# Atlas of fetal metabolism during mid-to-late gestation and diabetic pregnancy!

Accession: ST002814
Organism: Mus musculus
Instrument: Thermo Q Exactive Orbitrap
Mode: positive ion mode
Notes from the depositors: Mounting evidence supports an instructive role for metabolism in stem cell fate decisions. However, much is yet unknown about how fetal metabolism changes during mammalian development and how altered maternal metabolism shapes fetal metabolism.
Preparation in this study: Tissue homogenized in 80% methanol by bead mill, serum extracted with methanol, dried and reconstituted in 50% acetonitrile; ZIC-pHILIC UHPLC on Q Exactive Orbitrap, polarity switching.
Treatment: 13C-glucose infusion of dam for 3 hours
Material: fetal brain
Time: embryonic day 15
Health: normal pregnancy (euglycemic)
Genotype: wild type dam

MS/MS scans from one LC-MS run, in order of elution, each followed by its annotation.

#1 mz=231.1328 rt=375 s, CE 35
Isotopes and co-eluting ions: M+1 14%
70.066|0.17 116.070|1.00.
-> The ion is C10H19N2O4+. Confidence 1.00.
Peak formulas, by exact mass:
  m/z 70.066 C4H8N+
  m/z 116.070 C5H10NO2+

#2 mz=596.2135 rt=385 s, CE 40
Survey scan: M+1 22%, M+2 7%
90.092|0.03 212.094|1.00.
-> Unassigned.

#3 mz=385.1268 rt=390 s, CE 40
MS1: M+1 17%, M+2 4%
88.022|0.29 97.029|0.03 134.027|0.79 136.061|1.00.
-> S-adenosylhomocysteine, Nc1ncnc2c1ncn2C1OC(CSCCC(N)C(=O)O)C(O)C1O; C14H20N6O5S, [M+H]+. No standard was run. Likely class: 5'-deoxyribonucleosides. Confidence 0.91.
Peak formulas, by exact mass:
  m/z 88.022 C3H6NS+
  m/z 134.027 C4H8NO2S+ from *SCCC(N)C(=O)O
  m/z 136.061 C5H6N5+ protonated adenine
Structure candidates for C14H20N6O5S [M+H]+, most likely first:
  S-adenosylhomocysteine, Nc1ncnc2c1ncn2C1OC(CSCCC(N)C(=O)O)C(O)C1O 0.91
  none of these 0.09
